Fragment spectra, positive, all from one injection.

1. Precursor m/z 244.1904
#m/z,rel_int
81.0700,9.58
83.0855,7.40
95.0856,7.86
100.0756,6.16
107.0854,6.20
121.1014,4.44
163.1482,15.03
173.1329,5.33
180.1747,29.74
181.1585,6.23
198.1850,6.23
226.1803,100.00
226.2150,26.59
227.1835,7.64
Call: C13H26NO3+; most likely C13H25NO3 as [M+H]+. No structure assigned. Retention 260 s.
Structure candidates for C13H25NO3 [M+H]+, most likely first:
13-amino-13-oxotridecanoic acid, NC(=O)CCCCCCCCCCCC(=O)O (in silico) (21%)
not listed (79%)

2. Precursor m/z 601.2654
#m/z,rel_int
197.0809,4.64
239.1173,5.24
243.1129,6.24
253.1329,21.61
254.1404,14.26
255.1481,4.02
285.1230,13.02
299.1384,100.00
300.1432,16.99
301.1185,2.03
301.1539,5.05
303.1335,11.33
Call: The ion is C33H37N4O7+. Likely class: Tetrapyrroles and derivatives. Retention 263 s.

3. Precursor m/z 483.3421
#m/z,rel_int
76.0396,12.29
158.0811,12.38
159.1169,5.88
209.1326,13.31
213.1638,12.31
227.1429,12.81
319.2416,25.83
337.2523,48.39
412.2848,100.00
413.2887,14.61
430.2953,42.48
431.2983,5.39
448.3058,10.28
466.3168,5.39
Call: Putatively glycocholic acid (C26H43NO6, [M+NH4]+): C1(O)CCC2(C)C(C1)CC(O)C1C2CC(O)C2(C)C(C(C)CCC(=O)NCC(=O)O)CCC12. Retention 270 s.

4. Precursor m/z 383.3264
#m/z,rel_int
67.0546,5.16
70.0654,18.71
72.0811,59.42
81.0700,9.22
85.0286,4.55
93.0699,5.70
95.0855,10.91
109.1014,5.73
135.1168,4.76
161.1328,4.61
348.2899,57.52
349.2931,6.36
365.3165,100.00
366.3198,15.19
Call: C22H43N2O3+; most likely C22H42N2O3 as [M+H]+. No structure assigned. Retention 276 s.

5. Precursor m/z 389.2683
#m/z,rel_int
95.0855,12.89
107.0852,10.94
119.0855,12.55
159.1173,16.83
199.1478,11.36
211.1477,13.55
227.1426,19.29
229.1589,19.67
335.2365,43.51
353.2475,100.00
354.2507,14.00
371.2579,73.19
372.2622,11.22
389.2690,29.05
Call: Peaks explained: 371.2579 C24H35O3+, 353.2475 C24H33O2+, 335.2365 C24H31O+. The ion is C24H37O4+. Retention 261 s.

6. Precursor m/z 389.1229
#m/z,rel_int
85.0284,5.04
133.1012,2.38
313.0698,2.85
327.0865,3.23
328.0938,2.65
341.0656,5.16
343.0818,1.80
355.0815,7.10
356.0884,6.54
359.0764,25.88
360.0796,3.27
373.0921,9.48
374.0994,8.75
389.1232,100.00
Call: Artemetin, COc1ccc(-c2oc3cc(OC)c(OC)c(O)c3c(=O)c2OC)cc1OC or a close isomer (C20H20O8, [M+H]+). Retention 267 s.
Structure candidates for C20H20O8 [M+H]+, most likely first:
Artemetin, COc1ccc(-c2oc3cc(OC)c(OC)c(O)c3c(=O)c2OC)cc1OC (12%)
not listed (88%)

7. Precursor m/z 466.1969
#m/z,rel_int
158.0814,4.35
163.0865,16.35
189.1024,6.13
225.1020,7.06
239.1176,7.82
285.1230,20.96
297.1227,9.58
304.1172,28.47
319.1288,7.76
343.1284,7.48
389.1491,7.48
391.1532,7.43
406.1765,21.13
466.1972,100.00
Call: Main product ions: 406.1765 C23H24N3O4+, 304.1172 C16H18NO5+, 285.1230 C16H17N2O3+, 163.0865 C9H11N2O+. C25H28N3O6+; most likely C25H27N3O6 as [M+H]+. No structure assigned. Likely class: Tetrapyrroles and derivatives. Retention 262 s.
Structure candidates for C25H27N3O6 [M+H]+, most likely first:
Uroerythrin, C=CC1=C(C)C(=O)N=C1C=c1[nH]c(=Cc2[nH]c(O)c(C)c2CCC(=O)O)c(CCC(=O)O)c1C (29%)
C=CC1=C(C)C(=Cc2[nH]c(C=C3NC(=O)C(C)=C3CCC(=O)O)c(CCC(=O)O)c2C)NC1=O (25%)
not listed (46%)

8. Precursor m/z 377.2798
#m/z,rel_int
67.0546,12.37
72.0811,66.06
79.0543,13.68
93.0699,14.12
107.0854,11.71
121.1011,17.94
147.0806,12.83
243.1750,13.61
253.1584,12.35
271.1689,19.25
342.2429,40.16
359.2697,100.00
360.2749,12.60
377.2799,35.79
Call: Fragment formulas: 359.2697 C22H35N2O2+, 342.2429 C22H32NO2+, 121.1011 C9H13+, 72.0811 C4H10N+. C22H37N2O3+; most likely C22H36N2O3 as [M+H]+. No structure assigned. Retention 256 s.

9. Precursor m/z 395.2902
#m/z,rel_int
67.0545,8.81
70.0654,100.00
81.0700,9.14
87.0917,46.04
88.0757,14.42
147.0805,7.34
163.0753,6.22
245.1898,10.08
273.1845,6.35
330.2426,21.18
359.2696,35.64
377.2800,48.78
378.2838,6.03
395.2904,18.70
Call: C22H39N2O4+; most likely C22H38N2O4 as [M+H]+. No structure assigned. Retention 267 s.

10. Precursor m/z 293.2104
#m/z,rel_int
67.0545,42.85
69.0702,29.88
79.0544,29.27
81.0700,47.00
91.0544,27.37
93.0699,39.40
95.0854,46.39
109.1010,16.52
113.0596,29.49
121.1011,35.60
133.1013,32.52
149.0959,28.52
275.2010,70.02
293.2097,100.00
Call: Main product ions: 275.2010 C18H27O2+, 95.0854 C7H11+, 81.0700 C6H9+, 67.0545 C5H7+. The ion is C18H29O3+. Retention 257 s.

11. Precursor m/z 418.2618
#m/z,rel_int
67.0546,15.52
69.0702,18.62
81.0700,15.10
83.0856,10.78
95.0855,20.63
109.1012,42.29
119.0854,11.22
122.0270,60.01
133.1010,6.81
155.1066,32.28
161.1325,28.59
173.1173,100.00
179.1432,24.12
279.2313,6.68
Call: Main product ions: 173.1173 C9H17O3+, 155.1066 C9H15O2+, 122.0270 C3H8NO2S+, 109.1012 C8H13+. C21H40NO5S+; most likely C21H39NO5S as [M+H]+. No structure assigned. Likely class: Fatty Acyls. Retention 270 s.

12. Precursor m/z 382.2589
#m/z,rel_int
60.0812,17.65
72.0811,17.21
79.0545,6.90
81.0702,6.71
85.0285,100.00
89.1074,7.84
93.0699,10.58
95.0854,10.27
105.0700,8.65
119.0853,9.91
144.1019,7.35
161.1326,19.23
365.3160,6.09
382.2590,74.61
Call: Main product ions: 161.1326 C12H17+, 95.0854 C7H11+, 93.0699 C7H9+, 85.0285 C4H5O2+, 72.0811 C4H10N+, 60.0812 C3H10N+. [M+H]+ of CAR 14:3;O, C21H35NO5 (rule-based lipid annotation). Retention 263 s.

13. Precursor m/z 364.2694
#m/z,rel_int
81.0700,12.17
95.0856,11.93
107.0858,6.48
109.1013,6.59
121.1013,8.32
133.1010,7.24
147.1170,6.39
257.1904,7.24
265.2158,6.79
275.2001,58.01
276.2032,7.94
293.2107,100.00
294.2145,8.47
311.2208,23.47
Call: Fragments: 311.2208 C18H31O4+, 293.2107 C18H29O3+, 275.2001 C18H27O2+, 121.1013 C9H13+, 95.0856 C7H11+, 81.0700 C6H9+. C18H38NO6+; most likely C18H34O6 as [M+NH4]+. No structure assigned. Retention 258 s.
Structure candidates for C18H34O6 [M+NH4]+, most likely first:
Phloionic acid, O=C(O)CCCCCCCC(O)C(O)CCCCCCCC(=O)O (46%)
not listed (54%)

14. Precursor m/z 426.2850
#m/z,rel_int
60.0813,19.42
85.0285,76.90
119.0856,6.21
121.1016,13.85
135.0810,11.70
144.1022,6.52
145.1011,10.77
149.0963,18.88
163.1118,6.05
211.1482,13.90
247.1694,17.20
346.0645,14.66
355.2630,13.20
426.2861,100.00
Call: Fragments: 247.1694 C16H23O2+, 149.0963 C10H13O+, 85.0285 C4H5O2+, 60.0813 C3H10N+. CAR 16:3;O2, C23H39NO6, [M+H]+; acylcarnitine by its class-specific fragments. Retention 268 s.

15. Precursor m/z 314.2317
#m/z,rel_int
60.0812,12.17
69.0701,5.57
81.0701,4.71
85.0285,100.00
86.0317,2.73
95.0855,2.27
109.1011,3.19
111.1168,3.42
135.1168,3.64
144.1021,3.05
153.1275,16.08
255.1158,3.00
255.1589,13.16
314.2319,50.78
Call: CAR 10:1, C17H31NO4, [M+H]+; acylcarnitine by its class-specific fragments. The chain is known only by its carbons and double bonds. Retention 245 s.

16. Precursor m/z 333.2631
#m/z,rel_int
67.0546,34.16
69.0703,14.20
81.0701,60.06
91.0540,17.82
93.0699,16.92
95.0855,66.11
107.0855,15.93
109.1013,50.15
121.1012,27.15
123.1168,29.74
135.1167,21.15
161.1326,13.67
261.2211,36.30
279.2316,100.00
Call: Peaks explained: 279.2316 C18H31O2+, 261.2211 C18H29O+, 109.1013 C8H13+, 95.0855 C7H11+, 81.0701 C6H9+, 67.0546 C5H7+. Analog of 13,14-dihydro Prostaglandin F1-alpha (CCCCCC(O)CCC1C(O)CC(O)C1CCCCCCC(=O)O); mass difference -26.0157, -C2H2. (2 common, 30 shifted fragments) Likely C18H36O5, observed as [M+H]+. Probably C2H2 fewer; the site is not known. The formula is firmer than the structure. Retention 263 s.

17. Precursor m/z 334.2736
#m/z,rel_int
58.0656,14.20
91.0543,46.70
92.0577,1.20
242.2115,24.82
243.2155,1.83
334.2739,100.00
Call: Main product ions: 242.2115 C14H28NO2+, 91.0543 C7H7+, 58.0656 C3H8N+. C21H36NO2+; most likely C21H36NO2 as [M]+. No structure assigned. Retention 265 s.
Structure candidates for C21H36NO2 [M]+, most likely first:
C[N+](C)(CCCCCCCCCCCC(=O)O)Cc1ccccc1 (in silico) (20%)
not listed (80%)

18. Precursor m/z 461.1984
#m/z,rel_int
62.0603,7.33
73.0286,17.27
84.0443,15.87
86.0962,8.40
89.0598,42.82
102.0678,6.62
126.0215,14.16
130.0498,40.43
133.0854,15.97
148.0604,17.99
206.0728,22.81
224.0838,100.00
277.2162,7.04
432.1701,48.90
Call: The ion is C28H30ClN2O2+. Another ion of the same compound would help confirm this. Retention 248 s.

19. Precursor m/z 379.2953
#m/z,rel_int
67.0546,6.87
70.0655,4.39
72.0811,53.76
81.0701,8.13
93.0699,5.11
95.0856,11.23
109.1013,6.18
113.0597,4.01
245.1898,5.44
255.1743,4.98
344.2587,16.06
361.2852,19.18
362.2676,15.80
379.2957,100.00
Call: C22H39N2O3+; most likely C22H38N2O3 as [M+H]+. No structure assigned. Retention 268 s.

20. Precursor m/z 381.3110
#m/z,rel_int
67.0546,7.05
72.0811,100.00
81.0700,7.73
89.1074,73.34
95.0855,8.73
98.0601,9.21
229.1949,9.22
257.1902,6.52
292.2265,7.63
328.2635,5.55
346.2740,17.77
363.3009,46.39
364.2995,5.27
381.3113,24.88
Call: The ion is C22H41N2O3+. Retention 247 s.

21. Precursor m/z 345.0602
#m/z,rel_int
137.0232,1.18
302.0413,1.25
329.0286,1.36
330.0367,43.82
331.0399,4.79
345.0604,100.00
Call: The ion is C17H13O8+. Likely class: Flavonoids. Retention 271 s.

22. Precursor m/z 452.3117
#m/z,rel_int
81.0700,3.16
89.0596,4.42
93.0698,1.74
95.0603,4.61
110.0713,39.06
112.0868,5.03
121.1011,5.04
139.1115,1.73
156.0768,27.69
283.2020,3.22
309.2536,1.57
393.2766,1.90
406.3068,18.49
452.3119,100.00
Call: Assigned ions: 406.3068 C23H40N3O3+, 156.0768 C6H10N3O2+, 121.1011 C9H13+, 112.0868 C5H10N3+, 110.0713 C5H8N3+, 95.0603 C5H7N2+. C24H42N3O5+; most likely C24H41N3O5 as [M+H]+. No structure assigned. Retention 246 s.
Structure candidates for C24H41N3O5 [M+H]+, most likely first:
O=C(O)CCCCCCCCCCCCCCCCC(=O)NC(Cc1cnc[nH]1)C(=O)O (in silico) (12%)
O=C(CCCCCCCC1OC1CCCCCCCCO)NC(Cc1cnc[nH]1)C(=O)O (in silico) (4%)
not listed (84%)

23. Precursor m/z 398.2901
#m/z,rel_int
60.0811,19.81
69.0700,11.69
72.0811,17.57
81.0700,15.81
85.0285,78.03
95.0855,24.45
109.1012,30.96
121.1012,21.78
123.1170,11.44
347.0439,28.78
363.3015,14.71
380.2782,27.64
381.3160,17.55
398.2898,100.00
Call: Main product ions: 380.2782 C22H38NO4+, 109.1012 C8H13+, 85.0285 C4H5O2+. CAR 15:2;O, C22H39NO5, [M+H]+; acylcarnitine by its class-specific fragments. The places of the oxygens and of any double bond are not determined. Retention 245 s.

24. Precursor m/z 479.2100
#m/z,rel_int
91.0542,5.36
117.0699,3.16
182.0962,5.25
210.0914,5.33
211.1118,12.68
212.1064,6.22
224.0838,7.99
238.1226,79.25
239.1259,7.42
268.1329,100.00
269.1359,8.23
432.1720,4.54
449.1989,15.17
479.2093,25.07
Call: C28H32ClN2O3+; most likely C28H31ClN2O3 as [M+H]+. No structure assigned. Retention 249 s.

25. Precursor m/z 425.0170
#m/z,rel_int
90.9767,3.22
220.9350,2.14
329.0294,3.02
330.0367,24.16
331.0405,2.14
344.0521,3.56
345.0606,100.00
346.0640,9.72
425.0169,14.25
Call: C17H13O11S+; most likely C17H12O11S as [M+H]+. No structure assigned. Retention 253 s.
Structure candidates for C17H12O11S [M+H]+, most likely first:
COc1cc2c(=O)oc3c(OC)c(OS(=O)(=O)O)cc4c(=O)oc(c1OC)c2c34 (11%)
COc1c(-c2ccc(O)c(OS(=O)(=O)O)c2)oc2cc3c(c(O)c2c1=O)OCO3 (in silico) (8%)
COc1c(-c2ccc(OS(=O)(=O)O)c(O)c2)oc2cc3c(c(O)c2c1=O)OCO3 (in silico) (5%)
not listed (76%)

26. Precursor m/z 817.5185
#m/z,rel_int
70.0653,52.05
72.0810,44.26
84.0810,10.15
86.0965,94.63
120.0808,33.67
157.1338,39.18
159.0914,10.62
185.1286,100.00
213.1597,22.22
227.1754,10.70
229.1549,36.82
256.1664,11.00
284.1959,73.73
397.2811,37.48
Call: C41H69N8O9+; most likely C41H68N8O9 as [M+H]+. No structure assigned. Likely class: Polypeptides. Retention 249 s.

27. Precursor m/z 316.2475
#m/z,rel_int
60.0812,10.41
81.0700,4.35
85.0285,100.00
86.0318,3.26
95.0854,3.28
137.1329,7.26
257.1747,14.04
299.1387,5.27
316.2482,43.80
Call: The precursor loses C3H9N (trimethylamine) to 257.1747. Marker ions: 85.0285 acylcarnitine marker. [M+H]+ of CAR 10:0, C17H33NO4; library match, given at the level the spectrum supports. Branching and the place of the chain on the backbone are not determined. Retention 262 s.

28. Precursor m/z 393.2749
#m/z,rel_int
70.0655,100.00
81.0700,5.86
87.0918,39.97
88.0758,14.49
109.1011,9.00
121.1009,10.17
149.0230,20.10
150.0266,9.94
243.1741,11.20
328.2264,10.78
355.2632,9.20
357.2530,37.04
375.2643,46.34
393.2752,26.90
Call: C22H37N2O4+; most likely C22H36N2O4 as [M+H]+. No structure assigned. Retention 251 s.

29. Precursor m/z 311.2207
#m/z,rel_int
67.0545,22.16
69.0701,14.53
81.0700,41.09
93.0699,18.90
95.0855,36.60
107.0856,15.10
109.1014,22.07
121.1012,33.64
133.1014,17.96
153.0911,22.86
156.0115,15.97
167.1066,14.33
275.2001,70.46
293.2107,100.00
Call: Assigned ions: 293.2107 C18H29O3+, 275.2001 C18H27O2+. The ion is C18H31O4+. Retention 257 s.

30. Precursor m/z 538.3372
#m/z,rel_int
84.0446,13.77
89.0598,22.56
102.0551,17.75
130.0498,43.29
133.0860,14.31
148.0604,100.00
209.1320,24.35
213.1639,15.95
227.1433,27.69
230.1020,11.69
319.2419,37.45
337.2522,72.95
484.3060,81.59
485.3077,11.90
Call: Main product ions: 484.3060 C29H42NO5+, 148.0604 C5H10NO4+. C29H47NO8, seen as [M+H]+. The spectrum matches Glu-CA, CC(CCC(=O)NC(CCC(=O)O)C(=O)O)C1CCC2C3C(O)CC4CC(O)CCC4(C)C3CC(O)C12C (MSI level 2). Retention 266 s.

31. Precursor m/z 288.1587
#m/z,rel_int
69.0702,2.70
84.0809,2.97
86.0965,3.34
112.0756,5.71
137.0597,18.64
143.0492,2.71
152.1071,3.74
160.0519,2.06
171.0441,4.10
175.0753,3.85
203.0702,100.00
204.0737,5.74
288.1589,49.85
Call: The ion is C17H22NO3+. Retention 273 s.

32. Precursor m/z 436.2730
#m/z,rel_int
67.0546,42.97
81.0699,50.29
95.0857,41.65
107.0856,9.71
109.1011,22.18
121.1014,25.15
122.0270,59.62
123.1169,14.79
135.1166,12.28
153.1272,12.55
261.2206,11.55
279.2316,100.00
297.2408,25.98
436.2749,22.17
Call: C21H42NO6S+; most likely C21H41NO6S as [M+H]+. No structure assigned. Likely class: Fatty Acyls. Retention 256 s.

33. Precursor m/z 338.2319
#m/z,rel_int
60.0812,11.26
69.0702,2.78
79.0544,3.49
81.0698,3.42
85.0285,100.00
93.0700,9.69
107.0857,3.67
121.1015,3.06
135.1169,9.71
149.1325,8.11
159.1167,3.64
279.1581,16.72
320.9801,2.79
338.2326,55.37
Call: [M+H]+ of CAR 12:3, C19H31NO4 (rule-based lipid annotation). Double-bond position and branching are not determined. Retention 256 s.

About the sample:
Species: Homo sapiens
MS platform: Q Exactive
Preparation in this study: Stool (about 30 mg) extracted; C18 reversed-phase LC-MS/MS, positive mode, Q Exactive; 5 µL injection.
Clinical group: inflammatory bowel disease
Method: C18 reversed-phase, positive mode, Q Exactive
Material: feces
Title: SEED - Hyperbaric
Tags: stool
